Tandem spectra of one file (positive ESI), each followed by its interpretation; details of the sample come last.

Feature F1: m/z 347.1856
strong (>30%): 121.0650 [C8H9O+] 347.1866 [C20H27O5+ precursor]
medium (5-30%): 118.0864 135.0806 [C9H11O+] 145.1014 [C11H13+] 147.0810 [C10H11O+] 149.0601 [C9H9O2+] 163.0757 [C10H11O2+] 191.1072 [C12H15O2+] 193.0687 269.1540 [C18H21O2+ (C2H6O3 lost)] 275.1645 [C17H23O3+ (C3H4O2 lost)] 287.1620 329.1754 [C20H25O4+ (H2O lost)]
Annotation: The ion is C20H27O5+. Confidence 0.99. tR 8.9 min.
Structure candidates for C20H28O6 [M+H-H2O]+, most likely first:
  Terpentecin, CC1=CCCC2C1(C)C(=O)C(O)C(C)C2(C)CC(O)C1(C(=O)C=O)CO1 19%
  not listed 81%

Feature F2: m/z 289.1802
strong (>30%): 149.0600 [C9H9O2+] 271.1696 [C18H23O2+ (H2O lost)] 289.1802 [C18H25O3+ precursor]
medium (5-30%): 109.0650 [C7H9O+] 121.1014 [C9H13+] 147.0807 [C10H11O+] 149.0963 [C10H13O+] 151.0757 [C9H11O2+] 177.0913 [C11H13O2+] 189.1277 [C13H17O+] 191.1069 [C12H15O2+ (C6H10O lost)] 192.1147 207.1383 [C13H19O2+ (C5H6O lost)] 229.1590 [C16H21O+ (C2H4O2 lost)]
Annotation: The ion is C18H25O3+. Confidence 1.00. tR 8.9 min.

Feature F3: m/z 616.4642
strong (>30%): 117.0912 [C6H13O2+] 175.1333 [C9H19O3+]
medium (5-30%): 115.0756 [C6H11O2+] 184.0736 [C9H12O4+•] 233.1751 [C12H25O4+]
weak (<5%): 81.0703 91.0546 93.0700 97.0649 99.0806 [C6H11O+] 101.0964 104.1070 131.0859 291.2169
Annotation: [M+NH4]+ of C30H62O11: PPG (10), CC(O)COC(C)COC(C)COC(C)COC(C)COC(C)COC(C)COC(C)COC(C)COC(C)CO, or an isomer much like it. Class: Organooxygen compounds. Confidence 0.93. tR 8.9 min.
Structure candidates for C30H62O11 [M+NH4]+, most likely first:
  PPG (10), CC(O)COC(C)COC(C)COC(C)COC(C)COC(C)COC(C)COC(C)COC(C)COC(C)CO 47%
  CC(O)COC(C)COC(C)COC(C)COC(C)COCC(C)OCC(C)OCC(C)OCC(C)OCC(C)O 10%
  not listed 43%

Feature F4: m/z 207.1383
strong (>30%): 107.0856 [C8H11+] 147.1171 [C11H15+ (C2H4O2 lost)] 149.0963 [C10H13O+ (C3H6O lost)] 207.1384 [C13H19O2+ precursor]
medium (5-30%): 105.0700 [C8H9+] 119.0859 [C9H11+ (C4H8O2 lost)] 123.0803 [C8H11O+ (C5H8O lost)] 123.1171 [C9H15+ (C4H4O2 lost)] 133.1014 [C10H13+ (C3H6O2 lost)] 147.0807 [C10H11O+ (C3H8O lost)] 151.0757 [C9H11O2+ (C4H8 lost)] 161.1328 [C12H17+ (CH2O2 lost)] 165.1275 [C11H17O+ (C2H2O lost)] 189.1281 [C13H17O+ (H2O lost)]
Annotation: The ion is C13H19O2+. Confidence 1.00. tR 8.9 min.

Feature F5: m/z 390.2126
strong (>30%): 111.0442 [C6H7O2+] 187.0967 [C9H15O4+] 373.1863 [C18H29O8+ (NH3 lost)]
medium (5-30%): 83.0494 [C5H7O+] 101.0598 [C5H9O2+] 129.0548 [C6H9O3+] 169.0862 [C9H13O3+] 227.1281 [C12H19O4+] 245.1387 [C12H21O5+]
weak (<5%): 85.0286 95.0856 141.0911 147.0654
Annotation: The ion is C18H32NO8+. Class: Carboxylic acids and derivatives. Confidence 1.00. tR 8.9 min.

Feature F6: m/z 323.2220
strong (>30%): 91.0544 [C7H7+] 93.0701 [C7H9+] 105.0701 [C8H9+] 119.0858 [C9H11+] 121.1014 [C9H13+] 131.0858 [C10H11+] 133.1014 [C10H13+] 135.1170 [C10H15+] 145.1014 [C11H13+] 147.1171 [C11H15+] 171.1171 [C13H15+] 213.1641 [C16H21+] 231.1748 [C16H23O+ (C3H8O3 lost)] 323.2222 [C19H31O4+ precursor]
Annotation: The ion is C19H31O4+. Confidence 1.00. tR 9.0 min.

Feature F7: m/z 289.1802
strong (>30%): 149.0600 [C9H9O2+] 271.1696 [C18H23O2+ (H2O lost)] 289.1801 [C18H25O3+ precursor]
medium (5-30%): 107.0493 [C7H7O+] 107.0857 [C8H11+] 109.0650 [C7H9O+] 121.1015 [C9H13+] 125.0963 [C8H13O+] 149.0963 [C10H13O+] 151.0757 [C9H11O2+] 159.0808 [C11H11O+] 167.1069 [C10H15O2+] 173.0962 [C12H13O+] 247.1693 [C16H23O2+ (C2H2O lost)]
Annotation: The ion is C18H25O3+. Confidence 0.99. tR 9.0 min.

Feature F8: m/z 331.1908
strong (>30%): 331.1900 [C20H27O4+ precursor]
medium (5-30%): 81.0702 [C6H9+] 93.0700 [C7H9+] 95.0855 [C7H11+] 105.0701 [C8H9+] 107.0857 [C8H11+] 111.0443 [C6H7O2+] 151.0755 [C9H11O2+] 171.1172 [C13H15+] 229.1227 [C15H17O2+] 257.1172 [C16H17O3+ (C4H10O lost)] 271.1694 [C18H23O2+ (C2H4O2 lost)] 285.1846 [C19H25O2+ (CH2O2 lost)] 313.1797 [C20H25O3+ (H2O lost)]
Annotation: The ion is C20H27O4+. Confidence 1.00. tR 9.0 min.

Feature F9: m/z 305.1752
strong (>30%): 107.0857 [C8H11+] 163.0757 [C10H11O2+] 287.1649 [C18H23O3+ (H2O lost)] 305.1754 [C18H25O4+ precursor]
medium (5-30%): 109.0650 [C7H9O+] 125.0963 [C8H13O+] 151.0755 [C9H11O2+] 189.1276 [C13H17O+] 199.1697 227.1433 [C16H19O+ (C2H6O3 lost)] 245.1540 [C16H21O2+ (C2H4O2 lost)] 247.1331 [C15H19O3+ (C3H6O lost)] 259.1692 [C17H23O2+ (CH2O2 lost)] 287.2012
Annotation: The ion is C18H25O4+. Confidence 1.00. tR 9.1 min.

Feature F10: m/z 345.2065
strong (>30%): 165.0914 [C10H13O2+] 345.2066 [C21H29O4+ precursor]
medium (5-30%): 95.0858 [C7H11+] 105.0701 [C8H9+] 119.0856 [C9H11+] 121.1015 [C9H13+] 133.1014 [C10H13+] 137.0963 [C9H13O+] 155.1069 [C9H15O2+] 211.1118 [C15H15O+] 215.1072 [C14H15O2+] 253.1590 [C18H21O+ (C3H8O3 lost)] 313.1803 [C20H25O3+ (CH4O lost)] 327.1962 [C21H27O3+ (H2O lost)]
Annotation: The ion is C21H29O4+. Confidence 1.00. tR 9.1 min.

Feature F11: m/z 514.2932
strong (>30%): 171.1383 [C10H19O2+] 184.0737 [C5H15NO4P+]
medium (5-30%): 86.0967 [C5H12N+] 125.0000 [C2H6O4P+]
weak (<5%): 89.0600 104.1071 [C5H14NO+]
Annotation: Level 3: LPC 18:5 | C26H44NO7P | [M+H]+. tR 9.1 min.

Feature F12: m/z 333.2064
strong (>30%): 333.2058 [C20H29O4+ precursor]
medium (5-30%): 157.1015 [C12H13+] 159.1171 [C12H15+] 171.1171 [C13H15+] 173.1327 [C13H17+] 199.1120 [C14H15O+] 213.1639 [C16H21+] 217.1228 [C14H17O2+] 259.1333 [C16H19O3+ (C4H10O lost)] 273.1852 [C18H25O2+ (C2H4O2 lost)] 277.1439 [C16H21O4+ (C4H8 lost)] 315.1958 [C20H27O3+ (H2O lost)]
weak (<5%): 145.1014 [C11H13+] 185.1327 [C14H17+]
Annotation: The ion is C20H29O4+. Confidence 1.00. tR 9.1 min.

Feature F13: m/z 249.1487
strong (>30%): 137.0600 [C8H9O2+] 171.1171 [C13H15+ (C2H6O3 lost)] 217.1228 [C14H17O2+ (CH4O lost)] 249.1501 [C15H21O3+ precursor]
medium (5-30%): 81.0701 [C6H9+] 107.0857 [C8H11+] 119.0859 [C9H11+] 147.0805 [C10H11O+] 161.0964 [C11H13O+ (C4H8O2 lost)] 175.0756 [C11H11O2+ (C4H10O lost)] 175.1125 [C12H15O+ (C3H6O2 lost)] 189.1281 [C13H17O+ (C2H4O2 lost)] 203.1430 [C14H19O+ (CH2O2 lost)] 231.1391 [C15H19O2+ (H2O lost)]
Annotation: The ion is C15H21O3+. Confidence 1.00. tR 9.2 min.

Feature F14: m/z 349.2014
strong (>30%): 163.1120 [C11H15O+] 271.1696 [C18H23O2+ (C2H6O3 lost)] 331.1909 [C20H27O4+ (H2O lost)]
medium (5-30%): 121.1013 [C9H13+] 137.0600 [C8H9O2+] 145.1014 [C11H13+] 171.1170 [C13H15+] 189.1276 [C13H17O+] 213.1279 [C15H17O+] 215.1070 [C14H15O2+] 223.1330 [C13H19O3+] 227.1436 [C16H19O+] 229.1591 [C16H21O+] 349.2006 [C20H29O5+ precursor]
Annotation: Ion C20H29O5+, likely [M+H]+ of C20H28O5; structure open. Confidence 0.95. tR 9.3 min.

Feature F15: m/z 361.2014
strong (>30%): 361.2015 [C21H29O5+ precursor]
medium (5-30%): 127.0391 [C6H7O3+] 133.1013 [C10H13+] 137.0963 [C9H13O+] 151.0758 [C9H11O2+] 181.0866 [C10H13O3+] 189.1279 [C13H17O+] 207.1380 [C13H19O2+] 227.1075 [C15H15O2+] 259.1338 [C16H19O3+] 269.1542 [C18H21O2+ (C3H8O3 lost)] 343.1908 [C21H27O4+ (H2O lost)]
weak (<5%): 123.0805 [C8H11O+] 159.1173 [C12H15+]
Annotation: The ion is C21H29O5+. Confidence 1.00. tR 9.3 min.

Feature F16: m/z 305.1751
strong (>30%): 305.1752 [C18H25O4+ precursor]
medium (5-30%): 151.0756 [C9H11O2+] 159.1171 [C12H15+] 161.0963 [C11H13O+] 189.0913 [C12H13O2+] 199.1483 [C15H19+] 203.1069 [C13H15O2+] 227.1434 [C16H19O+ (C2H6O3 lost)] 231.1020 [C14H15O3+ (C4H10O lost)] 245.1540 [C16H21O2+ (C2H4O2 lost)] 249.1126 [C14H17O4+ (C4H8 lost)] 287.1649 [C18H23O3+ (H2O lost)]
weak (<5%): 147.0807 [C10H11O+] 189.1275 [C13H17O+]
Annotation: The ion is C18H25O4+. Confidence 0.99. tR 9.3 min.

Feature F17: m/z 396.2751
strong (>30%): 91.0544 [C7H7+] 93.0700 [C7H9+] 105.0701 [C8H9+] 107.0856 [C8H11+] 117.0701 [C9H9+] 119.0859 [C9H11+] 131.0857 [C10H11+] 137.0600 [C8H9O2+] 145.1015 [C11H13+] 169.1011 [C13H13+] 173.0965 [C12H13O+] 297.1854 [C20H25O2+ (C2H13NO3 lost)] 347.2226 [C21H31O4+ (CH7NO lost)] 379.2690
Annotation: Ion C22H38NO5+, likely [M+NH4]+ of C22H34O5; structure open. Confidence 0.83. tR 9.3 min.

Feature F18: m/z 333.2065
strong (>30%): 149.0964 [C10H13O+]
medium (5-30%): 105.0700 [C8H9+] 107.0857 [C8H11+] 109.0650 [C7H9O+] 119.0857 [C9H11+] 121.1014 [C9H13+] 157.1015 [C12H13+] 171.1170 [C13H15+] 189.1277 [C13H17O+] 197.1327 [C15H17+] 211.1485 [C16H19+] 215.1439 [C15H19O+] 255.1747 [C18H23O+ (C2H6O3 lost)] 333.2104 [C20H29O4+ precursor]
Annotation: The ion is C20H29O4+. Confidence 1.00. tR 9.3 min.

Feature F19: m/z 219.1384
strong (>30%): 219.1384 [C14H19O2+ precursor]
medium (5-30%): 131.0856 [C10H11+ (C4H8O2 lost)] 133.1015 [C10H13+ (C4H6O2 lost)] 159.1171 [C12H15+ (C2H4O2 lost)] 161.0963 [C11H13O+ (C3H6O lost)] 173.1328 [C13H17+ (CH2O2 lost)] 201.1276 [C14H17O+ (H2O lost)]
weak (<5%): 105.0701 [C8H9+] 117.0700 [C9H9+] 119.0858 [C9H11+] 121.1014 [C9H13+ (C5H6O2 lost)] 145.1016 [C11H13+ (C3H6O2 lost)] 163.0757 [C10H11O2+ (C4H8 lost)] 177.1276 [C12H17O+ (C2H2O lost)]
Annotation: The ion is C14H19O2+. Confidence 1.00. tR 9.3 min.

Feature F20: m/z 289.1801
strong (>30%): 151.0757 [C9H11O2+] 175.0757 [C11H11O2+] 231.1384 [C15H19O2+ (C3H6O lost)] 289.1800 [C18H25O3+ precursor]
medium (5-30%): 85.0286 [C4H5O2+] 109.0651 [C7H9O+] 137.0963 [C9H13O+] 173.0964 [C12H13O+] 233.1176 [C14H17O3+ (C4H8 lost)] 271.1693 [C18H23O2+ (H2O lost)]
weak (<5%): 109.1015 171.1172 189.1276 [C13H17O+] 205.1227
Annotation: The ion is C18H25O3+. May be an in-source fragment. Confidence 1.00. tR 9.4 min.

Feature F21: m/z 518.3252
strong (>30%): 104.1072 [C5H14NO+] 184.0737 [C5H15NO4P+]
medium (5-30%): 86.0967 [C5H12N+] 125.0000 [C2H6O4P+] 500.3141 [C26H47NO6P+ (H2O lost)] 518.3247 [C26H49NO7P+ precursor]
Annotation: Lipid: LPC 18:3 (C26H48NO7P, [M+H]+). tR 9.6 min.

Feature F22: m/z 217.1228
strong (>30%): 97.0286 [C5H5O2+] 217.1227 [C14H17O2+ precursor]
medium (5-30%): 105.0700 [C8H9+] 123.0442 [C7H7O2+ (C7H10 lost)] 133.1013 [C10H13+ (C4H4O2 lost)] 173.0600 [C11H9O2+ (C3H8 lost)] 174.0678 [C11H10O2+•] 187.0756 [C12H11O2+ (C2H6 lost)] 188.0834 [C12H12O2+•]
weak (<5%): 79.0545 [C6H7+] 91.0543 [C7H7+] 107.0856 [C8H11+] 147.0443 [C9H7O2+ (C5H10 lost)] 175.0756 [C11H11O2+ (C3H6 lost)]
Annotation: The ion is C14H17O2+. Confidence 1.00. tR 9.6 min.

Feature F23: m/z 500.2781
strong (>30%): 91.0544 [C7H7+] 359.2589 [C23H35O3+]
medium (5-30%): 79.0546 [C6H7+] 81.0702 [C6H9+] 93.0701 [C7H9+] 95.0857 [C7H11+] 98.9844 [H4O4P+] 105.0701 [C8H9+] 107.0857 [C8H11+] 117.0701 [C9H9+] 119.0858 [C9H11+] 131.0858 [C10H11+] 145.1015 [C11H13+] 328.2643 [C22H34NO+]
Annotation: lysophosphatidylethanolamine; LPE 20:5; C25H42NO7P; [M+H]+. tR 9.6 min.

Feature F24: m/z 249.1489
strong (>30%): 85.0650 [C5H9O+] 231.1384 [C15H19O2+ (H2O lost)] 249.1489 [C15H21O3+ precursor]
medium (5-30%): 119.0857 [C9H11+] 121.1014 [C9H13+] 133.1014 [C10H13+] 135.0806 [C9H11O+] 149.0600 [C9H9O2+] 171.1170 [C13H15+ (C2H6O3 lost)] 175.1120 [C12H15O+ (C3H6O2 lost)] 179.0706 [C10H11O3+ (C5H10 lost)] 189.1277 [C13H17O+ (C2H4O2 lost)] 203.1434 [C14H19O+ (CH2O2 lost)] 213.1278 [C15H17O+ (2 H2O lost)]
Annotation: The ion is C15H21O3+. Confidence 1.00. tR 9.7 min.

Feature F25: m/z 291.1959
strong (>30%): 81.0701 [C6H9+] 95.0857 [C7H11+] 119.0857 [C9H11+] 145.1014 [C11H13+] 155.1070 [C9H15O2+] 188.9676 273.1852 [C18H25O2+ (H2O lost)] 291.1956 [C18H27O3+ precursor]
medium (5-30%): 107.0856 [C8H11+] 109.1015 [C8H13+] 113.0962 [C7H13O+] 147.0804 [C10H11O+] 231.1388 [C15H19O2+ (C3H8O lost)] 259.1337
Annotation: The ion is C18H27O3+. Confidence 1.00. tR 9.8 min.
Structure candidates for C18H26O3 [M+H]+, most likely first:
  Ecklonialactone A, CCC1OC(=O)CCCCC=CCC=CC2C1CC1OC12 7%
  not listed 93%

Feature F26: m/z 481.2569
strong (>30%): 309.2429 [C19H33O3+]
medium (5-30%): 81.0702 [C6H9+] 83.0858 [C6H11+] 93.0701 [C7H9+] 95.0857 [C7H11+] 109.1013 [C8H13+]
weak (<5%): 79.0546 [C6H7+] 91.0543 97.1013 107.0857 [C8H11+] 121.1013 [C9H13+] 123.1169 [C9H15+] 133.1014 [C10H13+] 135.1170 [C10H15+]
Annotation: Lipid LPG 16:2 (C22H41O9P, [M+H]+); chains and positions are not fixed. Confidence 0.91. tR 9.8 min.

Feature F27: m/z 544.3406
strong (>30%): 184.0736 [C5H15NO4P+]
medium (5-30%): 86.0967 [C5H12N+] 104.1072 [C5H14NO+] 125.0000 [C2H6O4P+]
weak (<5%): 544.3412 [C28H51NO7P+ precursor]
Annotation: Lipid: LPC 20:4 (C28H50NO7P, [M+H]+). tR 9.8 min.

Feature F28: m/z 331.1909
strong (>30%): 247.1332 [C15H19O3+ (C5H8O lost)] 331.1906 [C20H27O4+ precursor]
medium (5-30%): 81.0701 [C6H9+] 93.0699 [C7H9+] 105.0699 [C8H9+] 107.0856 [C8H11+] 145.1014 [C11H13+] 151.1119 [C10H15O+] 169.1013 [C13H13+] 187.1119 [C13H15O+] 229.1230 [C15H17O2+] 271.1697 [C18H23O2+ (C2H4O2 lost)] 313.1797 [C20H25O3+ (H2O lost)] 314.1831
Annotation: The ion is C20H27O4+. Confidence 1.00. tR 9.8 min.

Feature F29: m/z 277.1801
strong (>30%): 137.0600 [C8H9O2+] 151.1121 [C10H15O+] 169.0863 [C9H13O3+] 213.1278 [C15H17O+ (C2H8O2 lost)] 219.1385 [C14H19O2+ (C3H6O lost)] 245.1540 [C16H21O2+ (CH4O lost)] 277.1818 [C17H25O3+ precursor]
medium (5-30%): 75.0445 [C3H7O2+] 109.0650 [C7H9O+] 139.0756 [C8H11O2+] 153.0913 [C9H13O2+] 167.1070 [C10H15O2+] 183.1020 [C10H15O3+ (C7H10 lost)] 187.1120 [C13H15O+ (C4H10O2 lost)]
Annotation: The ion is C17H25O3+. Confidence 1.00. tR 9.9 min.

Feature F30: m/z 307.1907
strong (>30%): 125.0599 [C7H9O2+] 191.1070 [C12H15O2+] 247.1697 [C16H23O2+ (C2H4O2 lost)]
medium (5-30%): 107.0857 [C8H11+] 109.0650 [C7H9O+] 145.1015 [C11H13+] 149.0965 [C10H13O+] 151.0757 [C9H11O2+] 152.0793 159.0807 [C11H11O+] 163.1120 [C11H15O+] 215.1435 [C15H19O+ (C3H8O3 lost)] 289.1805 [C18H25O3+ (H2O lost)] 307.1903 [C18H27O4+ precursor]
Annotation: The ion is C18H27O4+. Confidence 0.99. tR 10.0 min.

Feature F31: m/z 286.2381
strong (>30%): 128.1072 [C7H14NO+] 156.1023 [C8H14NO2+]
medium (5-30%): 174.1129 [C8H16NO3+] 286.2403 [C16H32NO3+ precursor]
weak (<5%): 251.2009
Annotation: Ion C16H32NO3+, likely [M+H]+ of C16H31NO3; structure open. Confidence 0.71. tR 10.1 min.

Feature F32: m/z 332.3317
strong (>30%): 119.0857 [C9H11+] 332.3317 [C23H42N+ precursor]
medium (5-30%): 91.0544 [C7H7+] 212.2375 [C14H30N+]
weak (<5%): 81.0702 95.0856 109.1014 117.0701 214.2534
Annotation: The ion is C23H42N+. Class: Benzene and substituted derivatives. Confidence 1.00. tR 10.1 min.

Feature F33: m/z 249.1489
strong (>30%): 85.0287 [C4H5O2+] 127.0393 [C6H7O3+] 249.1490 [C15H21O3+ precursor]
medium (5-30%): 93.0701 [C7H9+] 95.0857 [C7H11+] 105.0701 [C8H9+] 107.0493 [C7H7O+] 107.0856 [C8H11+] 119.0860 [C9H11+] 121.1014 [C9H13+] 133.1018 [C10H13+] 149.0966 [C10H13O+] 189.1278 [C13H17O+ (C2H4O2 lost)] 219.0845
Annotation: The ion is C15H21O3+. Confidence 1.00. tR 10.1 min.

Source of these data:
Source given for the study: Ocean Environmental Samples
MS platform: Q Exactive
Method: Q Exactive
Dataset: 220420 EcoHABMBARI0421 EnvMetabOrbi
Keywords: Ocean
